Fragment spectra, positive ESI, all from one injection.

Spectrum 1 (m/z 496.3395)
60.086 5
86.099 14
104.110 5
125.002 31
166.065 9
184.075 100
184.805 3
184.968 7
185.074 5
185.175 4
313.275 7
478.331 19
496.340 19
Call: [M]+ of C24H51NO7P. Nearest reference: LPC 16:0; the fit is partial. Belongs to lysophosphatidylcholine. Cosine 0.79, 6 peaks. Elutes at 482 s.
Fragment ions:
313.275 C19H37O3+
478.331 C24H49NO6P+ (H2O lost)
496.340 C24H51NO7P+ (precursor)

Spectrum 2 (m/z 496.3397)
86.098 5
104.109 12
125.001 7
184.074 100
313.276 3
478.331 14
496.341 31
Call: Fragments are those of a lysophosphatidylcholine. Mass fits LPC 16:0, C24H50NO7P, as [M+H]+. The spectrum gives chain length, not branching or attachment site. Elutes at 488 s.
Fragment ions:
104.109 C5H14NO+
125.001 C2H6O4P+
184.074 C5H15NO4P+
478.331 C24H49NO6P+ (H2O lost)
496.341 C24H51NO7P+ (precursor)

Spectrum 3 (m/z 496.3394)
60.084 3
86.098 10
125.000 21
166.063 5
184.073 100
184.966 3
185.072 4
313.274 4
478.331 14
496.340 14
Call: Level 3: LPC 16:0 | C24H50NO7P | [M+H]+. Elutes at 481 s.
Fragment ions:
86.098 C5H12N+
125.000 C2H6O4P+
166.063 C5H13NO3P+
184.073 C5H15NO4P+
313.274 C19H37O3+
478.331 C24H49NO6P+ (H2O lost)
496.340 C24H51NO7P+ (precursor)

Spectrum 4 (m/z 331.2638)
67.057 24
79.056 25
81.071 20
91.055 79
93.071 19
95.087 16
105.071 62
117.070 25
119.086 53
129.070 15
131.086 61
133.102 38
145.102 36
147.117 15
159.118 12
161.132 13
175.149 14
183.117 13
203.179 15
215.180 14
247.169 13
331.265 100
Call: The ion is C22H35O2+. Likely class: Fatty Acyls. Elutes at 475 s.
Fragment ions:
79.056 C6H7+
81.071 C6H9+
91.055 C7H7+
93.071 C7H9+
95.087 C7H11+
105.071 C8H9+
117.070 C9H9+
119.086 C9H11+
129.070 C10H9+
131.086 C10H11+
133.102 C10H13+
145.102 C11H13+
147.117 C11H15+
159.118 C12H15+
161.132 C12H17+
175.149 C13H19+
203.179 C15H23+
215.180 C16H23+
247.169 C16H23O2+ (C6H12 lost)
331.265 C22H35O2+ (precursor)

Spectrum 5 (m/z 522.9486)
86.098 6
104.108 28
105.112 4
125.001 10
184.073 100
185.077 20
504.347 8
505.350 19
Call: Unknown. Elutes at 497 s.

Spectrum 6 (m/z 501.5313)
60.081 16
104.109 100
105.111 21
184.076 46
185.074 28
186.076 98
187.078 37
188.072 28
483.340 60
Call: Unassigned. Elutes at 494 s.

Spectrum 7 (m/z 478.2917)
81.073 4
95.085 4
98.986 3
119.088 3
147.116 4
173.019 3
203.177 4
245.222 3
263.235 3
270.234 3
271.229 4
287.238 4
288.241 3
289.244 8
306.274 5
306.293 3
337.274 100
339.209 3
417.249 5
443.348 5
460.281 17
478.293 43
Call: [M+H]+ of LPE 18:2, C23H44NO7P (rule-based lipid annotation). Elutes at 476 s.
Fragment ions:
95.085 C7H11+
271.229 C16H31O3+
287.238 C20H31O+
337.274 C21H37O3+
460.281 C23H43NO6P+ (H2O lost)
478.293 C23H45NO7P+ (precursor)

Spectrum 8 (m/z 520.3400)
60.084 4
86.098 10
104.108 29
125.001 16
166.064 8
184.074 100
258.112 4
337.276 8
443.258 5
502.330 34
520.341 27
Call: [M+H]+ of LPC 18:2, C26H50NO7P (rule-based lipid annotation). Elutes at 469 s.
Fragment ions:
104.108 C5H14NO+
125.001 C2H6O4P+
166.064 C5H13NO3P+
184.074 C5H15NO4P+
337.276 C21H37O3+
443.258 C23H40O6P+ (C3H11NO lost)
502.330 C26H49NO6P+ (H2O lost)
520.341 C26H51NO7P+ (precursor)

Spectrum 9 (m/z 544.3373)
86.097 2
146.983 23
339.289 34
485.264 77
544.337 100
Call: Likely formula C26H52NO7P ([M+Na]+, ion C26H52NNaO7P+). Likely class: Glycerophospholipids. Elutes at 490 s.
Fragment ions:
146.983 C2H5NaO4P+
485.264 C23H43NaO7P+ (C3H9N lost)
544.337 C26H52NNaO7P+ (precursor)

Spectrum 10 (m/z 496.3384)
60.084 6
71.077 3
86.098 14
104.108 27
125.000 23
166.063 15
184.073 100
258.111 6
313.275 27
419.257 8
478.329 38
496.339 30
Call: Level 3: LPC 16:0 | C24H50NO7P | [M+H]+. Elutes at 494 s.
Fragment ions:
86.098 C5H12N+
104.108 C5H14NO+
125.000 C2H6O4P+
166.063 C5H13NO3P+
184.073 C5H15NO4P+
258.111 C8H21NO6P+
313.275 C19H37O3+
419.257 C21H40O6P+ (C3H11NO lost)
478.329 C24H49NO6P+ (H2O lost)
496.339 C24H51NO7P+ (precursor)

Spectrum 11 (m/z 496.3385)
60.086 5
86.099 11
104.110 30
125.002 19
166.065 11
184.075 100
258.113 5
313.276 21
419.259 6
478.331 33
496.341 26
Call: C24H50NO7P, seen as [M+H]+: LPC 16:0. Belongs to lysophosphatidylcholine. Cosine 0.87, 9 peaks. Elutes at 490 s.
Fragment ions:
166.065 C12H8N+
184.075 C5H15NO4P+
313.276 C19H37O3+
419.259 C21H40O6P+ (C3H11NO lost)
478.331 C24H49NO6P+ (H2O lost)
496.341 C24H51NO7P+ (precursor)

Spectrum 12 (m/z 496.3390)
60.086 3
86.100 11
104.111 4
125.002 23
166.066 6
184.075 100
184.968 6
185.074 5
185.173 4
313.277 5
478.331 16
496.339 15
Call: The ion is C24H51NO7P+. Likely class: Glycerophospholipids. Elutes at 484 s.
Fragment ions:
166.066 C12H8N+
313.277 C19H37O3+
478.331 C24H49NO6P+ (H2O lost)
496.339 C24H51NO7P+ (precursor)

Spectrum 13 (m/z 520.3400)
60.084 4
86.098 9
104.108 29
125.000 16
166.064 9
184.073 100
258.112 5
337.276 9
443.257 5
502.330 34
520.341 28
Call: lysophosphatidylcholine; LPC 18:2; C26H50NO7P; [M+H]+. Elutes at 466 s.
Fragment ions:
86.098 C5H12N+
104.108 C5H14NO+
125.000 C2H6O4P+
166.064 C5H13NO3P+
184.073 C5H15NO4P+
337.276 C21H37O3+
443.257 C23H40O6P+ (C3H11NO lost)
502.330 C26H49NO6P+ (H2O lost)
520.341 C26H51NO7P+ (precursor)

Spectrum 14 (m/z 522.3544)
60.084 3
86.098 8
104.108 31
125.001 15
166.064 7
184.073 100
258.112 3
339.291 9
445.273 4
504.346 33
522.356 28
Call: Level 3: LPC 18:1 | C26H52NO7P | [M+H]+. Elutes at 496 s.
Fragment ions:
86.098 C5H12N+
104.108 C5H14NO+
125.001 C2H6O4P+
166.064 C5H13NO3P+
184.073 C5H15NO4P+
339.291 C21H39O3+
504.346 C26H51NO6P+ (H2O lost)
522.356 C26H53NO7P+ (precursor)

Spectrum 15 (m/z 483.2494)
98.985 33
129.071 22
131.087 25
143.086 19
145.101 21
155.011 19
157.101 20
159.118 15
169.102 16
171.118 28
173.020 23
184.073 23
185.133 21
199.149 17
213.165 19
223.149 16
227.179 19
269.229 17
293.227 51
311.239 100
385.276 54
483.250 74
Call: The ion is C23H41NaO7P+. This ion alone may not settle the call. Elutes at 473 s.
Fragment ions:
129.071 C10H9+
131.087 C10H11+
143.086 C11H11+
145.101 C11H13+
157.101 C12H13+
159.118 C12H15+
169.102 C13H13+
171.118 C13H15+
185.133 C14H17+
199.149 C15H19+
213.165 C16H21+
223.149 C17H19+
269.229 C20H29+
311.239 C22H31O+
385.276 C23H38NaO3+ (H3PO4 lost)
483.250 C23H41NaO7P+ (precursor)

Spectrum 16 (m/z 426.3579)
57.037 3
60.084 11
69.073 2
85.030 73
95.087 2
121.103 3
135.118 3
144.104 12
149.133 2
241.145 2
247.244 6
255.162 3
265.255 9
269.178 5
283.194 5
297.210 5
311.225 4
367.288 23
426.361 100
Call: [M+H]+ of CAR 18:1, C25H47NO4; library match, given at the level the spectrum supports. Compound class: acylcarnitine. Elutes at 471 s.
Fragment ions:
121.103 C9H13+
135.118 C10H15+
144.104 C7H14NO2+
247.244 C18H31+
255.162 C14H23O4+
265.255 C18H33O+
269.178 C15H25O4+
283.194 C16H27O4+
311.225 C18H31O4+
367.288 C22H39O4+ (C3H9N lost)
426.361 C25H48NO4+ (precursor)

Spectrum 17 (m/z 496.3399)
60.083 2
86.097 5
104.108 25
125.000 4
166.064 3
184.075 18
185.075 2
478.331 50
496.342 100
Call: Fragments are those of a lysophosphatidylcholine. Mass fits LPC 16:0, C24H50NO7P, as [M+H]+. Elutes at 466 s.
Fragment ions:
86.097 C5H12N+
104.108 C5H14NO+
125.000 C2H6O4P+
166.064 C5H13NO3P+
184.075 C5H15NO4P+
478.331 C24H49NO6P+ (H2O lost)
496.342 C24H51NO7P+ (precursor)

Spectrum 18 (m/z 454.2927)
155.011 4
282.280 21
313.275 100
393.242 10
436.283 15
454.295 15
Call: LPE 16:0, C21H44NO7P, [M+H]+; lysophosphatidylethanolamine by its class-specific fragments. Elutes at 498 s.
Fragment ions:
155.011 C3H8O5P+
282.280 C18H36NO+
313.275 C19H37O3+
393.242 C19H38O6P+ (C2H7NO lost)
436.283 C21H43NO6P+ (H2O lost)
454.295 C21H45NO7P+ (precursor)

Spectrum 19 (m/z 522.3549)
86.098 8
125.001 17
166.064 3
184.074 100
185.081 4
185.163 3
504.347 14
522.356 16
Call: The ion is C26H53NO7P+. Likely class: Glycerophospholipids. Elutes at 489 s.
Fragment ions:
125.001 C2H6O4P+
184.074 C5H15NO4P+
504.347 C26H51NO6P+ (H2O lost)
522.356 C26H53NO7P+ (precursor)

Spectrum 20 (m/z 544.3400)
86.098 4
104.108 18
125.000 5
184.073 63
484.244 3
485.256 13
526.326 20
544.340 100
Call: [M+H]+ of LPC 20:4, C28H50NO7P (rule-based lipid annotation). Elutes at 467 s.
Fragment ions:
86.098 C5H12N+
104.108 C5H14NO+
125.000 C2H6O4P+
184.073 C5H15NO4P+
544.340 C28H51NO7P+ (precursor)

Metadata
Species: Homo sapiens
MS platform: Q-Tof Premier
Study design: Serum metabolomics of human samples analysed by LC-MS on a Q-Tof Premier.
Sample metadata: material: serum; method: Q-Tof Premier
Data set: serum metabolomics
Tags: serum, metabolomics
